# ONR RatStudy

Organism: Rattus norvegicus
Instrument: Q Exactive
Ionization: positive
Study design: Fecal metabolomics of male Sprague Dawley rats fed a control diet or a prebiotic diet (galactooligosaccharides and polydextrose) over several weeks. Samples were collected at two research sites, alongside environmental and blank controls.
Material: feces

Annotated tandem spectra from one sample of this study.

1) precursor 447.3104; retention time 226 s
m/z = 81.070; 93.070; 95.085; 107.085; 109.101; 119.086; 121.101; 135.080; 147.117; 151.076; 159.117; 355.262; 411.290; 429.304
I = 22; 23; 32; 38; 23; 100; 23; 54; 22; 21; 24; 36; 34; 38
Ion formula C27H43O5+; adduct and structure open.
Fragment ions: 81.070 C6H9+ | 93.070 C7H9+ | 95.085 C7H11+ | 107.085 C8H11+ | 109.101 C8H13+ | 119.086 C9H11+ | 121.101 C9H13+ | 135.080 C9H11O+ | 147.117 C11H15+ | 151.076 C9H11O2+ | 159.117 C12H15+ | 355.262 C24H35O2+ loss of C3H8O3 | 411.290 C27H39O3+ loss of 2 H2O
Candidates for C27H42O5 [M+H]+, with the chance of each: 23S,25R-1-alpha-25-hydroxy vitamin D3-26,23-lactol, C=C1C(=CC=C2CCCC3(C)C2CCC3C(C)CC2CC(C)(O)C(O)O2)CC(O)CC1O: 6% | trihydroxy-24-oxocalciol, C=C1C(=CC=C2CCCC3(C)C2CCC3C(C)CC(O)C(=O)C(C)(C)O)CC(O)CC1O: 4% | not listed: 90%

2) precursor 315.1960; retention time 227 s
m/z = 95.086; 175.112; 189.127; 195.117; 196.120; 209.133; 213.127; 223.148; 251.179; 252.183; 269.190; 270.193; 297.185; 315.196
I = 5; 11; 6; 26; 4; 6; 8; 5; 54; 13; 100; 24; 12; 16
Ion formula C20H27O3+; adduct and structure open.
Fragment ions: 95.086 C7H11+ | 175.112 C12H15O+ loss of C8H12O2 | 189.127 C13H17O+ loss of C7H10O2 | 195.117 C15H15+ loss of C5H12O3 | 209.133 C16H17+ loss of C4H10O3 | 213.127 C15H17O+ loss of C5H10O2 | 223.148 C17H19+ loss of C3H8O3 | 251.179 C19H23+ loss of CH2O2 + H2O | 269.190 C19H25O+ loss of CH2O2 | 297.185 C20H25O2+ loss of H2O | 315.196 precursor

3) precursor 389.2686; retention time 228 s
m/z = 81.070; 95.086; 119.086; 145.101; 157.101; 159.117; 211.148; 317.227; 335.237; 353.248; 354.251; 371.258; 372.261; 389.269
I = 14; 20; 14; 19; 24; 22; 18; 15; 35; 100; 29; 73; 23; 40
Ion formula C24H37O4+; adduct and structure open. Likely class: Steroids and steroid derivatives.
Fragment ions: 81.070 C6H9+ | 95.086 C7H11+ | 119.086 C9H11+ | 145.101 C11H13+ | 157.101 C12H13+ | 159.117 C12H15+ | 211.148 C16H19+ loss of C8H18O4 | 317.227 C24H29+ loss of H8O4 | 335.237 C24H31O+ loss of 3 H2O | 353.248 C24H33O2+ loss of 2 H2O | 371.258 C24H35O3+ loss of H2O | 389.269 precursor

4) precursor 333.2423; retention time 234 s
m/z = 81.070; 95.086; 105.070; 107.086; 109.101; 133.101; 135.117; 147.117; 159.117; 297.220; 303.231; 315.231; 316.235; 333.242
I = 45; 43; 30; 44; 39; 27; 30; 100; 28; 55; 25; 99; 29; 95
Ion formula C21H33O3+; adduct and structure open.
Fragment ions: 81.070 C6H9+ | 95.086 C7H11+ | 105.070 C8H9+ | 107.086 C8H11+ | 109.101 C8H13+ | 133.101 C10H13+ | 135.117 C10H15+ loss of C11H18O3 | 147.117 C11H15+ loss of C10H18O3 | 159.117 C12H15+ loss of C9H18O3 | 297.220 C21H29O+ loss of 2 H2O | 303.231 C20H31O2+ loss of CH2O | 315.231 C21H31O2+ loss of H2O | 333.242 precursor

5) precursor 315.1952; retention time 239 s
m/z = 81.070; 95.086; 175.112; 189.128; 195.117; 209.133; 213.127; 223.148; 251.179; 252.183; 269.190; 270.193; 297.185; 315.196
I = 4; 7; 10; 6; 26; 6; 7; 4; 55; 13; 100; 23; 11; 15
Ion formula C20H27O3+; adduct and structure open.
Fragment ions: 81.070 C6H9+ | 95.086 C7H11+ | 175.112 C12H15O+ loss of C8H12O2 | 189.128 C13H17O+ loss of C7H10O2 | 195.117 C15H15+ loss of C5H12O3 | 209.133 C16H17+ loss of C4H10O3 | 213.127 C15H17O+ loss of C5H10O2 | 223.148 C17H19+ loss of C3H8O3 | 251.179 C19H23+ loss of CH2O2 + H2O | 269.190 C19H25O+ loss of CH2O2 | 297.185 C20H25O2+ loss of H2O | 315.196 precursor

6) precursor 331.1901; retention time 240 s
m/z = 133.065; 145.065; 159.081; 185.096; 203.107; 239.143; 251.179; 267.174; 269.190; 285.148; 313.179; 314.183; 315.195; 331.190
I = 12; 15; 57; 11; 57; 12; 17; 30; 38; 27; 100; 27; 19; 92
Ion formula C20H27O4+; adduct and structure open. Likely class: Prenol lipids.
Fragment ions: 133.065 C9H9O+ loss of C11H18O3 | 145.065 C10H9O+ loss of C10H18O3 | 159.081 C11H11O+ loss of C9H16O3 | 185.096 C13H13O+ loss of C7H14O3 | 203.107 C13H15O2+ loss of C7H12O2 | 239.143 C17H19O+ loss of C3H8O3 | 251.179 C19H23+ loss of CH4O4 | 267.174 C19H23O+ loss of CH2O2 + H2O | 269.190 C19H25O+ loss of CH2O3 | 285.148 C18H21O3+ loss of C2H6O | 313.179 C20H25O3+ loss of H2O | 331.190 precursor

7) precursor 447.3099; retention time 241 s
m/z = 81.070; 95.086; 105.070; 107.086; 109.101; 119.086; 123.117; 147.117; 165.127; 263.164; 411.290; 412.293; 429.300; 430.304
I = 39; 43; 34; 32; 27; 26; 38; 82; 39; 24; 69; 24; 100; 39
Ion formula C27H43O5+; adduct and structure open.
Fragment ions: 81.070 C6H9+ | 95.086 C7H11+ | 105.070 C8H9+ | 107.086 C8H11+ | 109.101 C8H13+ | 119.086 C9H11+ | 123.117 C9H15+ | 147.117 C11H15+ | 165.127 C11H17O+ | 263.164 C16H23O3+ loss of C11H20O2 | 411.290 C27H39O3+ loss of 2 H2O | 429.300 C27H41O4+ loss of H2O

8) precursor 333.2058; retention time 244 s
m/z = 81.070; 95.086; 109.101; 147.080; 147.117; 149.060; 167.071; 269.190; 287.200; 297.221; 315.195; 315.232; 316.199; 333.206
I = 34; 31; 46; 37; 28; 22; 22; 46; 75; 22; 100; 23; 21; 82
Ion formula C20H29O4+; adduct and structure open.
Fragment ions: 81.070 C6H9+ | 95.086 C7H11+ | 109.101 C8H13+ | 147.080 C10H11O+ loss of C10H18O3 | 147.117 C11H15+ loss of C9H14O4 | 149.060 C9H9O2+ loss of C11H20O2 | 167.071 C9H11O3+ loss of C11H18O | 269.190 C19H25O+ loss of CH2O2 + H2O | 287.200 C19H27O2+ loss of CH2O2 | 315.195 C20H27O3+ loss of H2O | 333.206 precursor

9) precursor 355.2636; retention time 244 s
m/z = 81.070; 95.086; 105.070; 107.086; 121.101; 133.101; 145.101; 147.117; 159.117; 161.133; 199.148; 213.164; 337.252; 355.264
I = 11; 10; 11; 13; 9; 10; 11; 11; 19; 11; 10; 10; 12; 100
Ion formula C24H35O2+; adduct and structure open.
Fragment ions: 81.070 C6H9+ | 95.086 C7H11+ | 105.070 C8H9+ | 107.086 C8H11+ | 121.101 C9H13+ | 133.101 C10H13+ | 145.101 C11H13+ | 147.117 C11H15+ | 159.117 C12H15+ loss of C12H20O2 | 161.133 C12H17+ loss of C12H18O2 | 199.148 C15H19+ loss of C9H16O2 | 213.164 C16H21+ loss of C8H14O2 | 337.252 C24H33O+ loss of H2O | 355.264 precursor

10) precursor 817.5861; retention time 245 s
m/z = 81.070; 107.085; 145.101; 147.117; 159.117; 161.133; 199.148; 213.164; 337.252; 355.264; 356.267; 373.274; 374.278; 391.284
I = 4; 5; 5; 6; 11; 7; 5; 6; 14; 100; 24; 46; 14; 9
Ion formula C48H81O10+; adduct and structure open. Likely class: Steroids and steroid derivatives.
Fragment ions: 81.070 C6H9+ | 107.085 C8H11+ | 145.101 C11H13+ | 147.117 C11H15+ | 159.117 C12H15+ | 161.133 C12H17+ | 199.148 C15H19+ | 213.164 C16H21+ | 337.252 C24H33O+ | 355.264 C24H35O2+ | 373.274 C24H37O3+ | 391.284 C24H39O4+
Candidates for C24H40O5 [2M+H]+, with the chance of each: cholic acid, CC(CCC(=O)O)C1CCC2C3C(O)CC4CC(O)CCC4(C)C3CC(O)C12C: 30% | not listed: 70%

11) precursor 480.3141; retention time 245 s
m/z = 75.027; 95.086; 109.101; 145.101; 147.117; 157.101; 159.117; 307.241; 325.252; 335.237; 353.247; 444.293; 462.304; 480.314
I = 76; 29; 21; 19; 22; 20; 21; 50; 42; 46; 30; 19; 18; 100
Ion C27H46NO4S+, likely [M+H]+ of C27H45NO4S; structure open.
Fragment ions: 75.027 C3H7S+ | 95.086 C7H11+ | 109.101 C8H13+ | 145.101 C11H13+ | 147.117 C11H15+ | 157.101 C12H13+ | 159.117 C12H15+ | 325.252 C23H33O+ loss of C4H13NO3S | 335.237 C24H31O+ loss of C3H15NO3S | 353.247 C24H33O2+ loss of C3H13NO2S | 444.293 C27H42NO2S+ loss of 2 H2O | 462.304 C27H44NO3S+ loss of H2O | 480.314 precursor
Candidates for C27H45NO4S [M+H]+, with the chance of each: CSCCNC(=O)C=CC(C)C1CCC2C3C(O)C(O)C4CC(O)CCC4(C)C3CCC12C (in silico): 11% | CSCCNC(=O)CC=C(C)C1CCC2C3C(O)CC4CC(O)CCC4(C)C3CC(O)C12C (in silico): 4% | not listed: 85%

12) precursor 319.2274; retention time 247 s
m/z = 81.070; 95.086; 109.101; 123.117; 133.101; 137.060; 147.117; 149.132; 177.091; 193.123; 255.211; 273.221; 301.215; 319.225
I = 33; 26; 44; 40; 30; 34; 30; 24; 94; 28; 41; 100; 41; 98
Ion C20H31O3+, likely [M+H]+ of C20H30O3; structure open.
Fragment ions: 81.070 C6H9+ | 95.086 C7H11+ | 109.101 C8H13+ | 123.117 C9H15+ loss of C11H16O3 | 133.101 C10H13+ loss of C10H18O3 | 137.060 C8H9O2+ loss of C12H22O | 147.117 C11H15+ loss of C9H16O3 | 149.132 C11H17+ loss of C9H14O3 | 177.091 C11H13O2+ loss of C9H18O | 193.123 C12H17O2+ loss of C8H14O | 255.211 C19H27+ loss of CH2O2 + H2O | 273.221 C19H29O+ loss of CH2O2 | 301.215 C20H29O2+ loss of H2O | 319.225 precursor
Candidates, with the chance of each: C=C1CCC2C(C)(C(=O)O)CCCC2(C)C1CCC(=CCO)CO as [M+H-H2O]+: 7% | Isosteviol, CC12CCC3C(CCC4C(C)(C(=O)O)CCCC34C)(CC1=O)C2 as [M+H]+: 6% | Steviol, C=C1CC23CCC4C(C)(C(=O)O)CCCC4(C)C2CCC1(O)C3 as [M+H]+: 4% | not listed: 83%

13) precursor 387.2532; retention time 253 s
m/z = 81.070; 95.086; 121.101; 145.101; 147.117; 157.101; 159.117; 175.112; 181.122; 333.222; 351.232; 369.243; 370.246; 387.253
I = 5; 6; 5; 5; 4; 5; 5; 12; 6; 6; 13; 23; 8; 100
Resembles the [M+H-2H2O]+ spectrum of Muricholic acid (CC(CCC(=O)O)C1CCC2C3C(O)C(O)C4CC(O)CCC4(C)C3CCC12C, m/z 373.2737); the precursor differs by +O -H2. (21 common, 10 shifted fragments) That gives C24H35O4+. The link is tentative.
Fragment ions: 81.070 C6H9+ | 95.086 C7H11+ | 121.101 C9H13+ | 145.101 C11H13+ | 147.117 C11H15+ | 157.101 C12H13+ | 159.117 C12H15+ | 175.112 C12H15O+ | 181.122 C11H17O2+ | 333.222 C24H29O+ loss of 3 H2O | 351.232 C24H31O2+ loss of 2 H2O | 369.243 C24H33O3+ loss of H2O | 387.253 precursor

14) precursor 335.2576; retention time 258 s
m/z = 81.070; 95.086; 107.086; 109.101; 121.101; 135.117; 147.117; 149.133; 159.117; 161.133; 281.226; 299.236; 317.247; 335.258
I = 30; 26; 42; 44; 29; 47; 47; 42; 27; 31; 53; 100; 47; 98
Level 3: C21H34O3 | [M+H]+ | 11-Keto-pregnanediol or isomer | CC(O)C1CCC2C3CCC4CC(O)CCC4(C)C3C(=O)CC12C.
Fragment ions: 95.086 C7H11+ | 107.086 C8H11+ | 109.101 C8H13+ | 121.101 C9H13+ | 135.117 C10H15+ | 147.117 C11H15+ loss of C10H20O3 | 149.133 C11H17+ loss of C10H18O3 | 159.117 C12H15+ loss of C9H20O3 | 161.133 C12H17+ loss of C9H18O3 | 281.226 C21H29+ loss of 3 H2O | 299.236 C21H31O+ loss of 2 H2O | 317.247 C21H33O2+ loss of H2O | 335.258 precursor

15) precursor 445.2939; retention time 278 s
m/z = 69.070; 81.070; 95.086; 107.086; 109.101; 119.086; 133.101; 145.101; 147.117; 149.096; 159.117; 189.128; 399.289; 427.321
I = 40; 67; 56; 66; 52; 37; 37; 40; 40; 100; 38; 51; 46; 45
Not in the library, but it fragments like Bufalin (CC12CCC(O)CC1CCC1C2CCC2(C)C(c3ccc(=O)oc3)CCC12O) offset by +58.0419 = +C3H6O. 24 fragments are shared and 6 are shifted. So [M+H]+ of C27H40O5. The scaffold is a hypothesis.
Fragment ions: 81.070 C6H9+ | 95.086 C7H11+ | 107.086 C8H11+ | 109.101 C8H13+ | 119.086 C9H11+ | 133.101 C10H13+ | 145.101 C11H13+ | 147.117 C11H15+ | 149.096 C10H13O+ | 159.117 C12H15+ | 189.128 C13H17O+

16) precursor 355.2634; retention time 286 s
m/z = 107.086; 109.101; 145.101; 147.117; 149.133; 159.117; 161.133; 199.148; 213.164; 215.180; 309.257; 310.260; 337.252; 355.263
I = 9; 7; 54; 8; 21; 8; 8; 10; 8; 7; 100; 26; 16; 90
Ion formula C24H35O2+; adduct and structure open. May be an in-source fragment.
Fragment ions: 107.086 C8H11+ | 109.101 C8H13+ | 145.101 C11H13+ | 147.117 C11H15+ | 149.133 C11H17+ | 159.117 C12H15+ loss of C12H20O2 | 161.133 C12H17+ loss of C12H18O2 | 199.148 C15H19+ loss of C9H16O2 | 213.164 C16H21+ loss of C8H14O2 | 215.180 C16H23+ loss of C8H12O2 | 309.257 C23H33+ loss of CH2O2 | 337.252 C24H33O+ loss of H2O | 355.263 precursor

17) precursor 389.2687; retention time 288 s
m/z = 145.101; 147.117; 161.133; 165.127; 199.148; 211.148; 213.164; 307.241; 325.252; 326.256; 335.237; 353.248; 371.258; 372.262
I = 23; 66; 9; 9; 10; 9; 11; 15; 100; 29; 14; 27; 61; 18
Ion formula C24H37O4+; adduct and structure open. Likely class: Steroids and steroid derivatives.
Fragment ions: 145.101 C11H13+ | 147.117 C11H15+ | 161.133 C12H17+ | 165.127 C11H17O+ | 199.148 C15H19+ loss of C9H18O4 | 211.148 C16H19+ loss of C8H18O4 | 213.164 C16H21+ loss of C8H16O4 | 307.241 C23H31+ loss of CH6O4 | 325.252 C23H33O+ loss of CH2O2 + H2O | 335.237 C24H31O+ loss of 3 H2O | 353.248 C24H33O2+ loss of 2 H2O | 371.258 C24H35O3+ loss of H2O

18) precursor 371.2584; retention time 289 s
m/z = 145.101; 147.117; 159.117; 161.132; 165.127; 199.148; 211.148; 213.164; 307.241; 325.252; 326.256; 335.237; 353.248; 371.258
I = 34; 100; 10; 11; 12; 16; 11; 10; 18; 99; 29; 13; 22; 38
Ion formula C24H35O3+; adduct and structure open. May be an in-source fragment.
Fragment ions: 145.101 C11H13+ | 147.117 C11H15+ | 159.117 C12H15+ | 161.132 C12H17+ | 165.127 C11H17O+ | 199.148 C15H19+ loss of C9H16O3 | 211.148 C16H19+ loss of C8H16O3 | 213.164 C16H21+ loss of C8H14O3 | 307.241 C23H31+ loss of CH2O2 + H2O | 325.252 C23H33O+ loss of CH2O2 | 335.237 C24H31O+ loss of 2 H2O | 353.248 C24H33O2+ loss of H2O | 371.258 precursor

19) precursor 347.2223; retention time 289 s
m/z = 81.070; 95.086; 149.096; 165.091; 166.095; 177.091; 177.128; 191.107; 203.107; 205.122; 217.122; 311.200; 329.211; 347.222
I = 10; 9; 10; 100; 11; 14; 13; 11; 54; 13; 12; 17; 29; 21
Ion C21H31O4+, likely [M+H]+ of C21H30O4; structure open.
Fragment ions: 81.070 C6H9+ | 95.086 C7H11+ | 149.096 C10H13O+ loss of C11H18O3 | 165.091 C10H13O2+ loss of C11H18O2 | 177.091 C11H13O2+ loss of C10H18O2 | 177.128 C12H17O+ loss of C9H14O3 | 191.107 C12H15O2+ loss of C9H16O2 | 203.107 C13H15O2+ loss of C8H16O2 | 205.122 C13H17O2+ loss of C8H14O2 | 217.122 C14H17O2+ loss of C7H14O2 | 311.200 C21H27O2+ loss of 2 H2O | 329.211 C21H29O3+ loss of H2O | 347.222 precursor
Candidates for C21H30O4 [M+H]+, with the chance of each: Cc1c(C)c2c(c(C)c1O)C=CC(C)(CCCC(C)CCC(=O)O)O2 (in silico): 13% | not listed: 87%

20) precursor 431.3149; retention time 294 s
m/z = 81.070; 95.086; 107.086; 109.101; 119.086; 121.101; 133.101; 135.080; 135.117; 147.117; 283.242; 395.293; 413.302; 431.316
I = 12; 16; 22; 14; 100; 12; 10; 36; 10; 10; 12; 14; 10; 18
Ion formula C27H43O4+; adduct and structure open.
Fragment ions: 81.070 C6H9+ | 95.086 C7H11+ | 107.086 C8H11+ | 109.101 C8H13+ | 119.086 C9H11+ | 121.101 C9H13+ | 133.101 C10H13+ | 135.080 C9H11O+ | 135.117 C10H15+ | 147.117 C11H15+ | 283.242 C21H31+ loss of C6H12O4 | 395.293 C27H39O2+ loss of 2 H2O | 431.316 precursor

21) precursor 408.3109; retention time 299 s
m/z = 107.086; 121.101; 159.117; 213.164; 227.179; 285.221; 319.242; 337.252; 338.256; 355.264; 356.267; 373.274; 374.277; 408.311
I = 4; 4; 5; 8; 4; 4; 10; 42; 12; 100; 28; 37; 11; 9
Ion formula C24H42NO4+; adduct and structure open. Likely class: Steroids and steroid derivatives.
Fragment ions: 159.117 C12H15+ | 213.164 C16H21+ loss of C8H21NO4 | 319.242 C24H31+ loss of H11NO4 | 337.252 C24H33O+ loss of H9NO3 | 355.264 C24H35O2+ loss of 2 H2O + NH3 | 373.274 C24H37O3+ loss of H2O + NH3 | 408.311 precursor

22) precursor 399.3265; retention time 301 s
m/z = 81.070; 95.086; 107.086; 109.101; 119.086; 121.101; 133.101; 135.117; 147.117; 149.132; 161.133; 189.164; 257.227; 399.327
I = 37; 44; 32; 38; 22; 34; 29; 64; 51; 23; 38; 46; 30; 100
Ion C27H43O2+, likely [M+H-2H2O]+ of C27H46O4; structure open.
Fragment ions: 81.070 C6H9+ | 95.086 C7H11+ | 107.086 C8H11+ | 109.101 C8H13+ | 119.086 C9H11+ | 121.101 C9H13+ | 133.101 C10H13+ | 135.117 C10H15+ | 147.117 C11H15+ | 149.132 C11H17+ | 161.133 C12H17+ | 189.164 C14H21+ | 257.227 C19H29+ loss of C8H14O2 | 399.327 precursor
Candidates, with the chance of each: 3beta,7beta-Dihydroxy-5beta-cholestan-26-oic acid, CC(CCCC(C)C1CCC2C3C(O)CC4CC(O)CCC4(C)C3CCC12C)C(=O)O as [M+H-2H2O]+: 21% | 3-hydroxy-5-cholestenoic acid, CC(CCCC(C)C1CCC2C3CC=C4CC(O)CCC4(C)C3CCC12C)C(=O)O as [M+H-H2O]+: 20% | not listed: 59%

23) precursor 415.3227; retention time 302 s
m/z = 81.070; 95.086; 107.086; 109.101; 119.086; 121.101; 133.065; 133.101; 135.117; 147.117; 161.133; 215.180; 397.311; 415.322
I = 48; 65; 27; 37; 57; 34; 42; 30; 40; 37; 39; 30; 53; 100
Ion formula C27H43O3+; adduct and structure open.
Fragment ions: 81.070 C6H9+ | 95.086 C7H11+ | 107.086 C8H11+ | 109.101 C8H13+ | 119.086 C9H11+ | 121.101 C9H13+ | 133.065 C9H9O+ | 133.101 C10H13+ | 135.117 C10H15+ | 147.117 C11H15+ | 161.133 C12H17+ | 215.180 C16H23+ | 397.311 C27H41O2+ loss of H2O | 415.322 precursor

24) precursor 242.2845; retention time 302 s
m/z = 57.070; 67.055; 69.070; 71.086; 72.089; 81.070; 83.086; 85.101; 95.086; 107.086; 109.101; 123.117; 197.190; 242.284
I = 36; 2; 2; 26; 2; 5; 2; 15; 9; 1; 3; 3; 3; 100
Ion formula C16H36N+; adduct and structure open.
Fragment ions: 57.070 C4H9+ loss of C12H27N | 69.070 C5H9+ loss of C11H27N | 71.086 C5H11+ loss of C11H25N | 83.086 C6H11+ loss of C10H25N | 85.101 C6H13+ loss of C10H23N | 242.284 precursor

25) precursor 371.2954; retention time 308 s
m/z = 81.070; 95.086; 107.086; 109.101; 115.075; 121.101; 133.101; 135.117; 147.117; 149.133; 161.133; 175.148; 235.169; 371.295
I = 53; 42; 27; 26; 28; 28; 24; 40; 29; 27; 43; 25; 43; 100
Ion formula C25H39O2+; adduct and structure open.
Fragment ions: 81.070 C6H9+ | 95.086 C7H11+ | 107.086 C8H11+ | 109.101 C8H13+ | 115.075 C6H11O2+ | 121.101 C9H13+ | 133.101 C10H13+ | 135.117 C10H15+ | 147.117 C11H15+ | 149.133 C11H17+ | 161.133 C12H17+ | 175.148 C13H19+ loss of C12H20O2 | 235.169 C15H23O2+ loss of C10H16 | 371.295 precursor

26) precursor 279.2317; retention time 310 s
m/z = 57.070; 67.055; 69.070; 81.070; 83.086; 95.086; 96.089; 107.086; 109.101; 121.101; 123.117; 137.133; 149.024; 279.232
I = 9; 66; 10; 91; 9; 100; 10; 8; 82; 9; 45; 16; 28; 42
Ion formula C18H31O2+; adduct and structure open.
Fragment ions: 57.070 C4H9+ | 67.055 C5H7+ | 69.070 C5H9+ | 81.070 C6H9+ loss of C12H22O2 | 83.086 C6H11+ loss of C12H20O2 | 95.086 C7H11+ loss of C11H20O2 | 107.086 C8H11+ loss of C10H20O2 | 109.101 C8H13+ loss of C10H18O2 | 121.101 C9H13+ loss of C9H18O2 | 123.117 C9H15+ loss of C9H16O2 | 137.133 C10H17+ loss of C8H14O2 | 279.232 precursor

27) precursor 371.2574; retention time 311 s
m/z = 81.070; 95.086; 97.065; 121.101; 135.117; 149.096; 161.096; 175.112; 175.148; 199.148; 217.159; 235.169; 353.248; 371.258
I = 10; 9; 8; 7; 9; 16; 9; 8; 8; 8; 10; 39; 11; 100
Ion formula C24H35O3+; adduct and structure open.
Fragment ions: 81.070 C6H9+ | 95.086 C7H11+ | 97.065 C6H9O+ | 121.101 C9H13+ | 135.117 C10H15+ | 149.096 C10H13O+ | 161.096 C11H13O+ | 175.112 C12H15O+ loss of C12H20O2 | 175.148 C13H19+ loss of C11H16O3 | 199.148 C15H19+ loss of C9H16O3 | 217.159 C15H21O+ loss of C9H14O2 | 235.169 C15H23O2+ loss of C9H12O | 353.248 C24H33O2+ loss of H2O | 371.258 precursor

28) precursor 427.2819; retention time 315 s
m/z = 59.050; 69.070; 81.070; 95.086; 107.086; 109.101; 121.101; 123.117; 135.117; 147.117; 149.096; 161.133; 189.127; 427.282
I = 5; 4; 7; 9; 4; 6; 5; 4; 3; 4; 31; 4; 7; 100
Ion C25H40NaO4+, likely [M+Na]+ of C25H40O4; structure open.
Fragment ions: 59.050 C3H7O+ | 69.070 C5H9+ | 81.070 C6H9+ | 95.086 C7H11+ | 107.086 C8H11+ | 109.101 C8H13+ | 121.101 C9H13+ | 123.117 C9H15+ | 135.117 C10H15+ | 147.117 C11H15+ | 149.096 C10H13O+ | 161.133 C12H17+ | 189.127 C13H17O+ | 427.282 precursor

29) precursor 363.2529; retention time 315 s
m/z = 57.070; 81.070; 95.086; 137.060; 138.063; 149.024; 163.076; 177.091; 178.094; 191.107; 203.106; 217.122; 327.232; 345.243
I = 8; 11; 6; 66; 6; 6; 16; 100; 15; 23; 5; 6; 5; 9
Ion formula C22H35O4+; adduct and structure open.
Fragment ions: 57.070 C4H9+ | 81.070 C6H9+ | 95.086 C7H11+ | 137.060 C8H9O2+ | 149.024 C8H5O3+ | 163.076 C10H11O2+ | 177.091 C11H13O2+ loss of C11H22O2 | 191.107 C12H15O2+ loss of C10H20O2 | 203.106 C13H15O2+ loss of C9H20O2 | 217.122 C14H17O2+ loss of C8H18O2 | 327.232 C22H31O2+ loss of 2 H2O | 345.243 C22H33O3+ loss of H2O

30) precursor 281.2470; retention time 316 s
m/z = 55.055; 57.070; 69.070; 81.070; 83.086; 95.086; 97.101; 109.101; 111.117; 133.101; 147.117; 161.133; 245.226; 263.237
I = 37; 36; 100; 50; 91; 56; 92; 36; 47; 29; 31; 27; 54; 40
Ion formula C18H33O2+; adduct and structure open. Likely class: Fatty Acyls.
Fragment ions: 55.055 C4H7+ | 57.070 C4H9+ | 69.070 C5H9+ | 81.070 C6H9+ | 83.086 C6H11+ loss of C12H22O2 | 95.086 C7H11+ loss of C11H22O2 | 97.101 C7H13+ loss of C11H20O2 | 109.101 C8H13+ loss of C10H20O2 | 111.117 C8H15+ loss of C10H18O2 | 133.101 C10H13+ loss of C8H20O2 | 147.117 C11H15+ loss of C7H18O2 | 245.226 C18H29+ loss of 2 H2O | 263.237 C18H31O+ loss of H2O

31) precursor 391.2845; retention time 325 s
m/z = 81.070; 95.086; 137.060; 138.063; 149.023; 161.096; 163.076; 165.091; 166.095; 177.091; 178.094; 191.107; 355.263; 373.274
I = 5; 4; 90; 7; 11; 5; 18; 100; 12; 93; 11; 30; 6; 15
Ion formula C24H39O4+; adduct and structure open.
Fragment ions: 81.070 C6H9+ | 95.086 C7H11+ | 137.060 C8H9O2+ | 149.023 C8H5O3+ | 161.096 C11H13O+ | 163.076 C10H11O2+ | 165.091 C10H13O2+ | 177.091 C11H13O2+ | 191.107 C12H15O2+ | 355.263 C24H35O2+ loss of 2 H2O | 373.274 C24H37O3+ loss of H2O

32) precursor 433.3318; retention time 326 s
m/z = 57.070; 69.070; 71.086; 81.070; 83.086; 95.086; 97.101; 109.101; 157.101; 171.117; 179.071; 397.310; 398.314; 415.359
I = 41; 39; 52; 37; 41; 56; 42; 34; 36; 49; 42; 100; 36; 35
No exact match. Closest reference: cholestan-6-oxo-3,5-diol (LMST01010126), CC(C)CCCC(C)C1CCC2C3CC(=O)C4(O)CC(O)CCC4(C)C3CCC12C ([M+H]+ 419.3520), shifted by +13.9793 (+O -H2). 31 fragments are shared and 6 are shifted. So [M+H]+ of C27H44O4. The formula is firmer than the structure.
Fragment ions: 57.070 C4H9+ | 69.070 C5H9+ | 71.086 C5H11+ | 81.070 C6H9+ | 83.086 C6H11+ | 95.086 C7H11+ | 97.101 C7H13+ | 109.101 C8H13+ | 157.101 C12H13+ | 171.117 C13H15+ | 397.310 C27H41O2+ loss of 2 H2O

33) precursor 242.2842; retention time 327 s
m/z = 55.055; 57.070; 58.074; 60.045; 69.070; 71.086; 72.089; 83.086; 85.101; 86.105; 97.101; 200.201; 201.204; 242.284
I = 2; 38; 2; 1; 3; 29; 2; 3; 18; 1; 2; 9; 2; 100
Ion formula C16H36N+; adduct and structure open.
Fragment ions: 55.055 C4H7+ loss of C12H29N | 57.070 C4H9+ loss of C12H27N | 69.070 C5H9+ loss of C11H27N | 71.086 C5H11+ loss of C11H25N | 83.086 C6H11+ loss of C10H25N | 85.101 C6H13+ loss of C10H23N | 97.101 C7H13+ loss of C9H23N | 242.284 precursor
